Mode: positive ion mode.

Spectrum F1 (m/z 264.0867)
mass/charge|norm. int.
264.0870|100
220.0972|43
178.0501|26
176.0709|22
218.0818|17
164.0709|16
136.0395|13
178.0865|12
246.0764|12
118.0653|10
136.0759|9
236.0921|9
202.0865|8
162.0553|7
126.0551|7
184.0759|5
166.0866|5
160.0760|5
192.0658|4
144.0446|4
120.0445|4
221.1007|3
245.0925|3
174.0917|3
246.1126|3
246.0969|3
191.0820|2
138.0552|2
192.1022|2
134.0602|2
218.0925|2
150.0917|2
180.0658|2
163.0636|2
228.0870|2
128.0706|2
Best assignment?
Ion formula C13H14NO5+; adduct and structure open. Retention time: 1.1 min.
Fragment ions: 264.0870: C13H14NO5+ precursor; 246.0764: C13H12NO4+; 236.0921: C12H14NO4+; 220.0972: C12H14NO3+; 218.0818: C12H12NO3+; 202.0865: C12H12NO2+; 192.1022: C11H14NO2+; 192.0658: C10H10NO3+; 184.0759: C12H10NO+; 180.0658: C9H10NO3+; 178.0865: C10H12NO2+; 178.0501: C9H8NO3+; 176.0709: C10H10NO2+; 174.0917: C11H12NO+; 166.0866: C9H12NO2+; 164.0709: C9H10NO2+; 162.0553: C9H8NO2+; 160.0760: C10H10NO+; 150.0917: C9H12NO+; 144.0446: C9H6NO+; 138.0552: C7H8NO2+; 136.0759: C8H10NO+; 136.0395: C7H6NO2+; 134.0602: C8H8NO+; 128.0706: C6H10NO2+; 120.0445: C7H6NO+; 118.0653: C8H8N+

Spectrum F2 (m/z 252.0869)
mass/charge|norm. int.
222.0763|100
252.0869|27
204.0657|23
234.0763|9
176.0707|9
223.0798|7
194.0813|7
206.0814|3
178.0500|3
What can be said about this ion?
Ion formula C12H14NO5+; adduct and structure open. Retention time: 1.3 min.
Fragment ions: 252.0869: C12H14NO5+ precursor; 234.0763: C12H12NO4+; 222.0763: C11H12NO4+; 204.0657: C11H10NO3+; 194.0813: C10H12NO3+; 176.0707: C10H10NO2+

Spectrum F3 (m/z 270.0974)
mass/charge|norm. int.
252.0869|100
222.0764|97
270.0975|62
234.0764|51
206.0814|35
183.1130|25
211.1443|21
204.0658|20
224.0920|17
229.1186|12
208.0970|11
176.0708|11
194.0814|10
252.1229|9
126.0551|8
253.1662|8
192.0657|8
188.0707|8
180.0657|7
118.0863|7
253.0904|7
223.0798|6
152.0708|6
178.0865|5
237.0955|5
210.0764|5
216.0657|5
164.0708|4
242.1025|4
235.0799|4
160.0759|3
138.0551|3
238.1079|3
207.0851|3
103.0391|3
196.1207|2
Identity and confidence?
Ion formula C12H16NO6+; adduct and structure open. Retention time: 1.1 min.
Fragment ions: 270.0975: C12H16NO6+ precursor; 252.0869: C12H14NO5+; 234.0764: C12H12NO4+; 224.0920: C11H14NO4+; 222.0764: C11H12NO4+; 216.0657: C12H10NO3+; 210.0764: C10H12NO4+; 208.0970: C11H14NO3+; 206.0814: C11H12NO3+; 204.0658: C11H10NO3+; 194.0814: C10H12NO3+; 192.0657: C10H10NO3+; 188.0707: C11H10NO2+; 180.0657: C9H10NO3+; 178.0865: C10H12NO2+; 176.0708: C10H10NO2+; 164.0708: C9H10NO2+; 152.0708: C8H10NO2+; 118.0863: C5H12NO2+

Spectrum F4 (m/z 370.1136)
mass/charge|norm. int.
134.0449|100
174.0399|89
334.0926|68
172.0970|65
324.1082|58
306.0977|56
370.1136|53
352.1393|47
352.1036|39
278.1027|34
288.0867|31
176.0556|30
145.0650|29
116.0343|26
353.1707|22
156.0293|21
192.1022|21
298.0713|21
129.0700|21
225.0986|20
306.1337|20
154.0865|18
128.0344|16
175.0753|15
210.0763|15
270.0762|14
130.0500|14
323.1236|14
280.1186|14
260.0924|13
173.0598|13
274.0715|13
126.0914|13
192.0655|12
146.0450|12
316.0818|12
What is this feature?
Likely formula C16H19NO9 ([M+H]+, ion C16H20NO9+). Retention time: 1.1 min.
Fragment ions: 370.1136: C16H20NO9+ precursor; 352.1036: C16H18NO8+; 334.0926: C16H16NO7+; 324.1082: C15H18NO7+; 316.0818: C16H14NO6+; 306.0977: C15H16NO6+; 298.0713: C16H12NO5+; 288.0867: C15H14NO5+; 280.1186: C14H18NO5+; 278.1027: C14H16NO5+; 274.0715: C14H12NO5+; 270.0762: C15H12NO4+; 260.0924: C14H14NO4+; 210.0763: C10H12NO4+; 192.1022: C11H14NO2+; 192.0655: C10H10NO3+; 176.0556: C6H10NO5+; 175.0753: C11H11O2+; 174.0399: C6H8NO5+; 173.0598: C11H9O2+; 172.0970: C8H14NO3+; 156.0293: C6H6NO4+; 154.0865: C8H12NO2+; 146.0450: C5H8NO4+; 145.0650: C10H9O+; 134.0449: C4H8NO4+; 130.0500: C5H8NO3+; 129.0700: C10H9+; 128.0344: C5H6NO3+; 126.0914: C7H12NO+; 116.0343: C4H6NO3+

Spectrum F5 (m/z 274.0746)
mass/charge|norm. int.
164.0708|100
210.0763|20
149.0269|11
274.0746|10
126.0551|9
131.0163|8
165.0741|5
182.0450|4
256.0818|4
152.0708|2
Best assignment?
Likely formula C11H15NO5S ([M+H]+, ion C11H16NO5S+). Likely class: Carboxylic acids and derivatives. Retention time: 1.3 min.
Fragment ions: 274.0746: C11H16NO5S+ precursor; 210.0763: C10H12NO4+; 182.0450: C8H8NO4+; 164.0708: C9H10NO2+; 149.0269: C5H9O3S+; 131.0163: C5H7O2S+

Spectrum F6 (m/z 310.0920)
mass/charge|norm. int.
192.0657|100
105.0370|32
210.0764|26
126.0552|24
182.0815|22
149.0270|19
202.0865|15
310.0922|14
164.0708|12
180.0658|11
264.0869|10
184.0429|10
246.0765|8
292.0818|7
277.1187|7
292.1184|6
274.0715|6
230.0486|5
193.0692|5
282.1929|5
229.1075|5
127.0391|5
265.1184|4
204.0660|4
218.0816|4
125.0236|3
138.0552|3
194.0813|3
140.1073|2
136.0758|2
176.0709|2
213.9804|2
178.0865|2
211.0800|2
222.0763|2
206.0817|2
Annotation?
Ion formula C14H16NO7+; adduct and structure open. Retention time: 1.2 min.
Fragment ions: 310.0922: C14H16NO7+ precursor; 292.0818: C14H14NO6+; 274.0715: C14H12NO5+; 264.0869: C13H14NO5+; 246.0765: C13H12NO4+; 210.0764: C10H12NO4+; 202.0865: C12H12NO2+; 192.0657: C10H10NO3+; 182.0815: C9H12NO3+; 180.0658: C9H10NO3+; 164.0708: C9H10NO2+; 127.0391: C6H7O3+

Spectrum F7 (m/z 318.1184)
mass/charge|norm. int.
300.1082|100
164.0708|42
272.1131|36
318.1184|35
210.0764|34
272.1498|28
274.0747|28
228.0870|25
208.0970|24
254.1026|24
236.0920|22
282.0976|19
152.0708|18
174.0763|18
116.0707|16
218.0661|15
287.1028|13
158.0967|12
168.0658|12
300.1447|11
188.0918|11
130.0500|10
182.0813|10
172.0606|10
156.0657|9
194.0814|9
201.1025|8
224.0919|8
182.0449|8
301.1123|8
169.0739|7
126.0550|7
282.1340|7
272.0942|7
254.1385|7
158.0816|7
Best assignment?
Ion formula C13H20NO8+; adduct and structure open. Likely class: Carboxylic acids and derivatives. Retention time: 1.3 min.
Fragment ions: 318.1184: C13H20NO8+ precursor; 300.1082: C13H18NO7+; 282.0976: C13H16NO6+; 272.1131: C12H18NO6+; 254.1026: C12H16NO5+; 236.0920: C12H14NO4+; 228.0870: C10H14NO5+; 224.0919: C11H14NO4+; 218.0661: C8H12NO6+; 210.0764: C10H12NO4+; 208.0970: C11H14NO3+; 194.0814: C10H12NO3+; 188.0918: C8H14NO4+; 182.0813: C9H12NO3+; 182.0449: C8H8NO4+; 174.0763: C7H12NO4+; 172.0606: C7H10NO4+; 168.0658: C8H10NO3+; 164.0708: C9H10NO2+; 158.0967: C11H12N+; 158.0816: C7H12NO3+; 156.0657: C7H10NO3+; 152.0708: C8H10NO2+; 130.0500: C5H8NO3+; 116.0707: C5H10NO2+

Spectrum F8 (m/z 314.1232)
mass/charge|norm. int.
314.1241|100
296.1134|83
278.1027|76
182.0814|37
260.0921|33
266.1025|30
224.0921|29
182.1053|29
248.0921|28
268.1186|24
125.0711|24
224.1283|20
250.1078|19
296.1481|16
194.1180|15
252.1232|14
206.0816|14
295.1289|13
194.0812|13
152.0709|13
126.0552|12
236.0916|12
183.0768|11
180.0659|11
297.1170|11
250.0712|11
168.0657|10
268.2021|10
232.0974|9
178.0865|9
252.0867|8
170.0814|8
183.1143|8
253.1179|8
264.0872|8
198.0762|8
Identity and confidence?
Ion formula C14H20NO7+; adduct and structure open. Retention time: 1.3 min.
Fragment ions: 314.1241: C14H20NO7+ precursor; 296.1134: C14H18NO6+; 278.1027: C14H16NO5+; 268.1186: C13H18NO5+; 266.1025: C13H16NO5+; 264.0872: C13H14NO5+; 260.0921: C14H14NO4+; 252.1232: C13H18NO4+; 252.0867: C12H14NO5+; 250.1078: C13H16NO4+; 250.0712: C12H12NO5+; 248.0921: C13H14NO4+; 236.0916: C12H14NO4+; 232.0974: C13H14NO3+; 224.1283: C12H18NO3+; 224.0921: C11H14NO4+; 206.0816: C11H12NO3+; 198.0762: C9H12NO4+; 194.1180: C11H16NO2+; 194.0812: C10H12NO3+; 182.0814: C9H12NO3+; 180.0659: C9H10NO3+; 178.0865: C10H12NO2+; 170.0814: C8H12NO3+; 168.0657: C8H10NO3+; 152.0709: C8H10NO2+

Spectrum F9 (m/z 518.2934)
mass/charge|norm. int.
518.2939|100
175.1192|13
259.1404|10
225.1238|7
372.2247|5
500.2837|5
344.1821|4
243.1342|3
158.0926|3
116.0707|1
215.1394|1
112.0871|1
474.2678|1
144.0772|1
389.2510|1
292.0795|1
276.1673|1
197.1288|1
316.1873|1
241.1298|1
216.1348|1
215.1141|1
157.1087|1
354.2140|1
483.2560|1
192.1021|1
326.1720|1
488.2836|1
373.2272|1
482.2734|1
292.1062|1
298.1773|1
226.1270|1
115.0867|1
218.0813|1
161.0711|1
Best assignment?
Likely formula C21H39N7O8 ([M+H]+, ion C21H40N7O8+). Retention time: 1.1 min.
Fragment ions: 518.2939: C21H40N7O8+ precursor; 500.2837: C21H38N7O7+; 488.2836: C20H38N7O7+; 483.2560: C21H35N6O7+; 482.2734: C21H36N7O6+; 474.2678: C19H36N7O7+; 389.2510: C16H33N6O5+; 372.2247: C16H30N5O5+; 344.1821: C15H26N3O6+; 326.1720: C15H24N3O5+; 316.1873: C14H26N3O5+; 298.1773: C14H24N3O4+; 276.1673: C10H22N5O4+; 259.1404: C10H19N4O4+; 243.1342: C11H19N2O4+; 241.1298: C10H17N4O3+; 225.1238: C11H17N2O3+; 218.0813: C12H12NO3+; 216.1348: C9H18N3O3+; 215.1394: C10H19N2O3+; 215.1141: C8H15N4O3+; 197.1288: C10H17N2O2+; 192.1021: C11H14NO2+; 175.1192: C6H15N4O2+; 158.0926: C6H12N3O2+; 157.1087: C6H13N4O+; 144.0772: C5H10N3O2+; 116.0707: C5H10NO2+; 115.0867: C5H11N2O+; 112.0871: C5H10N3+

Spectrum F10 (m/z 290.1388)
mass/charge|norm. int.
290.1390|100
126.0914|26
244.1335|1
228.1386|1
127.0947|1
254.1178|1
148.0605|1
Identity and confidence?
Likely formula C16H19NO4 ([M+H]+, ion C16H20NO4+). Retention time: 1.3 min.
Fragment ions: 290.1390: C16H20NO4+ precursor; 244.1335: C15H18NO2+; 228.1386: C15H18NO+; 126.0914: C7H12NO+

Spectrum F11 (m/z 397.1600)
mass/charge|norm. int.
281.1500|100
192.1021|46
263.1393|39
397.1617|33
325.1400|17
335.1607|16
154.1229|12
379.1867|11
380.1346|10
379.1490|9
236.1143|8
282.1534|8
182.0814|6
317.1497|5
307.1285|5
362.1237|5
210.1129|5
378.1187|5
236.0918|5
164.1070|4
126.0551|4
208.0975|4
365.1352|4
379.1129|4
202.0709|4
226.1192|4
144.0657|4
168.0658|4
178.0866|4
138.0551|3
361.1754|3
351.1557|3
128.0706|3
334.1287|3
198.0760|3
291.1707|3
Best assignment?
Ion formula C18H25N2O8+; adduct and structure open. Retention time: 1.2 min.
Fragment ions: 397.1617: C18H25N2O8+ precursor; 380.1346: C18H22NO8+; 379.1490: C18H23N2O7+; 365.1352: C17H21N2O7+; 362.1237: C18H20NO7+; 335.1607: C17H23N2O5+; 325.1400: C15H21N2O6+; 317.1497: C17H21N2O4+; 307.1285: C15H19N2O5+; 281.1500: C14H21N2O4+; 263.1393: C14H19N2O3+; 236.0918: C12H14NO4+; 210.1129: C11H16NO3+; 208.0975: C11H14NO3+; 202.0709: C8H12NO5+; 192.1021: C11H14NO2+; 182.0814: C9H12NO3+; 164.1070: C10H14NO+; 154.1229: C9H16NO+

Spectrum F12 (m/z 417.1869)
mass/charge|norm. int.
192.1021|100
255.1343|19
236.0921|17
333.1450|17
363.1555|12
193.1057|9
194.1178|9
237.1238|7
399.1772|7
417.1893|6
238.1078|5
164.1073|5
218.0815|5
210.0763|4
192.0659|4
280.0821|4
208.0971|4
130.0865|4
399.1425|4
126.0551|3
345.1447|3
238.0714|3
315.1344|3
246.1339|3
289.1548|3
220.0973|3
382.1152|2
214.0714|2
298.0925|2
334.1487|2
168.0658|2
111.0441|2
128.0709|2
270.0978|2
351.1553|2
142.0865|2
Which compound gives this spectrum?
Likely formula C18H28N2O9 ([M+H]+, ion C18H29N2O9+). Retention time: 1.1 min.
Fragment ions: 417.1893: C18H29N2O9+ precursor; 399.1772: C18H27N2O8+; 363.1555: C18H23N2O6+; 333.1450: C17H21N2O5+; 255.1343: C12H19N2O4+; 238.1078: C12H16NO4+; 237.1238: C12H17N2O3+; 236.0921: C12H14NO4+; 218.0815: C12H12NO3+; 210.0763: C10H12NO4+; 194.1178: C11H16NO2+; 192.1021: C11H14NO2+; 192.0659: C10H10NO3+; 164.1073: C10H14NO+

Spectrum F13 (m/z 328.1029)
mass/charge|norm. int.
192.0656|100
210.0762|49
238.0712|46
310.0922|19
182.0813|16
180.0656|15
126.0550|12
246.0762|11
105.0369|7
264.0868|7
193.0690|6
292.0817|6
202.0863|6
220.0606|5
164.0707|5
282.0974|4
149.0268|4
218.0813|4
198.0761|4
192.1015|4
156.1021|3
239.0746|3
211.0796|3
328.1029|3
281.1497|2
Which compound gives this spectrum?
Likely formula C14H17NO8 ([M+H]+, ion C14H18NO8+). Retention time: 1.2 min.
Fragment ions: 328.1029: C14H18NO8+ precursor; 310.0922: C14H16NO7+; 292.0817: C14H14NO6+; 282.0974: C13H16NO6+; 264.0868: C13H14NO5+; 246.0762: C13H12NO4+; 238.0712: C11H12NO5+; 220.0606: C11H10NO4+; 210.0762: C10H12NO4+; 202.0863: C12H12NO2+; 192.0656: C10H10NO3+; 182.0813: C9H12NO3+; 180.0656: C9H10NO3+; 164.0707: C9H10NO2+

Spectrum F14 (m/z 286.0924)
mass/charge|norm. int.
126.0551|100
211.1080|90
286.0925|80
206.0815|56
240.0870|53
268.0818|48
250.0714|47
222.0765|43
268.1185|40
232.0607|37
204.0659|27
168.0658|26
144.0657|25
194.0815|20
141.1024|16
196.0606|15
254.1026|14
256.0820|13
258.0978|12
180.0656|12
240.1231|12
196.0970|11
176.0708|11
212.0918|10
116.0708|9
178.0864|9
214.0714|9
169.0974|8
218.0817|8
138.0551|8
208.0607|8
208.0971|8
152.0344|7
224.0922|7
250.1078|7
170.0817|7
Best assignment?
Ion formula C12H16NO7+; adduct and structure open. Retention time: 1.1 min.
Fragment ions: 286.0925: C12H16NO7+ precursor; 268.0818: C12H14NO6+; 258.0978: C11H16NO6+; 256.0820: C11H14NO6+; 250.0714: C12H12NO5+; 240.0870: C11H14NO5+; 232.0607: C12H10NO4+; 224.0922: C11H14NO4+; 222.0765: C11H12NO4+; 214.0714: C9H12NO5+; 212.0918: C10H14NO4+; 208.0971: C11H14NO3+; 208.0607: C10H10NO4+; 206.0815: C11H12NO3+; 204.0659: C11H10NO3+; 196.0970: C10H14NO3+; 196.0606: C9H10NO4+; 194.0815: C10H12NO3+; 180.0656: C9H10NO3+; 178.0864: C10H12NO2+; 176.0708: C10H10NO2+; 170.0817: C8H12NO3+; 168.0658: C8H10NO3+; 152.0344: C7H6NO3+; 144.0657: C6H10NO3+; 138.0551: C7H8NO2+; 116.0708: C5H10NO2+

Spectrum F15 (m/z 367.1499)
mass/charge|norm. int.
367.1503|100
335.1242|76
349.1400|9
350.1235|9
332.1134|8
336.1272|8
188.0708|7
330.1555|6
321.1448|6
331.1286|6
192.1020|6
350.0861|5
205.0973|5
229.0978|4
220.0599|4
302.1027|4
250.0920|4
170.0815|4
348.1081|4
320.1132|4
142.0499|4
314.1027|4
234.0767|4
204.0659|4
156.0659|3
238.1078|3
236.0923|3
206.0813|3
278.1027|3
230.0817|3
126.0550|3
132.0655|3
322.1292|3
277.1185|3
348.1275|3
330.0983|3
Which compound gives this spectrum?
Likely formula C17H22N2O7 ([M+H]+, ion C17H23N2O7+). Retention time: 1.2 min.
Fragment ions: 367.1503: C17H23N2O7+ precursor; 350.1235: C17H20NO7+; 349.1400: C17H21N2O6+; 335.1242: C16H19N2O6+; 332.1134: C17H18NO6+; 331.1286: C17H19N2O5+; 322.1292: C16H20NO6+; 321.1448: C16H21N2O5+; 320.1132: C16H18NO6+; 314.1027: C17H16NO5+; 302.1027: C16H16NO5+; 278.1027: C14H16NO5+; 277.1185: C14H17N2O4+; 250.0920: C9H16NO7+; 238.1078: C12H16NO4+; 236.0923: C12H14NO4+; 234.0767: C12H12NO4+; 230.0817: C13H12NO3+; 229.0978: C13H13N2O2+; 220.0599: C11H10NO4+; 206.0813: C11H12NO3+; 205.0973: C11H13N2O2+; 204.0659: C11H10NO3+; 192.1020: C11H14NO2+; 188.0708: C11H10NO2+; 170.0815: C8H12NO3+; 156.0659: C7H10NO3+; 142.0499: C6H8NO3+; 132.0655: C5H10NO3+

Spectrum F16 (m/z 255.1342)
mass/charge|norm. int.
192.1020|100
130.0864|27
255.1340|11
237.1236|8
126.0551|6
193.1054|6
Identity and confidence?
Ion formula C12H19N2O4+; adduct and structure open. Likely class: Carboxylic acids and derivatives. Retention time: 1.2 min.
Fragment ions: 255.1340: C12H19N2O4+ precursor; 237.1236: C12H17N2O3+; 192.1020: C11H14NO2+; 130.0864: C6H12NO2+

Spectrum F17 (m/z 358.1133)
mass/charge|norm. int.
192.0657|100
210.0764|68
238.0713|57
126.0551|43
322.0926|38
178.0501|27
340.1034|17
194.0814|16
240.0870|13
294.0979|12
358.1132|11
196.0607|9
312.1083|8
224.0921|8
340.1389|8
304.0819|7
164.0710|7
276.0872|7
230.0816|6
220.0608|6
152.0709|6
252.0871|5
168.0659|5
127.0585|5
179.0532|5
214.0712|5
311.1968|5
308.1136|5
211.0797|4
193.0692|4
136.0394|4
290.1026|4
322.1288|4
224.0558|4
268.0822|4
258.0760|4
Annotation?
Likely formula C15H19NO9 ([M+H]+, ion C15H20NO9+). Retention time: 1.3 min.
Fragment ions: 358.1132: C15H20NO9+ precursor; 340.1034: C15H18NO8+; 322.0926: C15H16NO7+; 312.1083: C14H18NO7+; 304.0819: C15H14NO6+; 294.0979: C14H16NO6+; 276.0872: C14H14NO5+; 268.0822: C12H14NO6+; 252.0871: C12H14NO5+; 240.0870: C11H14NO5+; 238.0713: C11H12NO5+; 230.0816: C13H12NO3+; 224.0921: C11H14NO4+; 224.0558: C10H10NO5+; 220.0608: C11H10NO4+; 214.0712: C9H12NO5+; 210.0764: C10H12NO4+; 196.0607: C9H10NO4+; 194.0814: C10H12NO3+; 192.0657: C10H10NO3+; 178.0501: C9H8NO3+; 168.0659: C8H10NO3+; 164.0710: C9H10NO2+; 152.0709: C8H10NO2+; 136.0394: C7H6NO2+

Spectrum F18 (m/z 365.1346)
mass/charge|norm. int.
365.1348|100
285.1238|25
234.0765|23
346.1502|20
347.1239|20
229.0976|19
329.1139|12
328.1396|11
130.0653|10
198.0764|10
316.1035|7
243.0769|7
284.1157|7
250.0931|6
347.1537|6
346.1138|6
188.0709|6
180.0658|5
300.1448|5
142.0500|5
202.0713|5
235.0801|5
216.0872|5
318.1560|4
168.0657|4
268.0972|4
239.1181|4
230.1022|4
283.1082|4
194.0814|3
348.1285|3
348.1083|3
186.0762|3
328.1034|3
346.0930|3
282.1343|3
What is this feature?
Likely formula C17H20N2O7 ([M+H]+, ion C17H21N2O7+). Likely class: Carboxylic acids and derivatives. Retention time: 1.1 min.
Fragment ions: 365.1348: C17H21N2O7+ precursor; 348.1083: C17H18NO7+; 347.1239: C17H19N2O6+; 329.1139: C17H17N2O5+; 285.1238: C16H17N2O3+; 284.1157: C16H16N2O3+•; 283.1082: C16H15N2O3+; 282.1343: C14H20NO5+; 268.0972: C16H14NO3+; 250.0931: C9H16NO7+; 243.0769: C13H11N2O3+; 239.1181: C15H15N2O+; 234.0765: C12H12NO4+; 229.0976: C13H13N2O2+; 216.0872: C9H14NO5+; 202.0713: C8H12NO5+; 198.0764: C9H12NO4+; 194.0814: C10H12NO3+; 188.0709: C11H10NO2+; 186.0762: C8H12NO4+; 180.0658: C9H10NO3+; 168.0657: C8H10NO3+; 142.0500: C6H8NO3+; 130.0653: C9H8N+

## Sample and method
Species: Herbiconiux sp. YR403
Acquired on: Q Exactive
Preparation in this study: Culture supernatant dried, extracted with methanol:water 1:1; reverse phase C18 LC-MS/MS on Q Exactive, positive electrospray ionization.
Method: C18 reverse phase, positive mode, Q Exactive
Extract: methanol-water (1:1)
Material: culture supernatant
Strain: Herbiconiux sp. YR403
Medium: R2A
Data set: Populus trees 153 microbial isolates
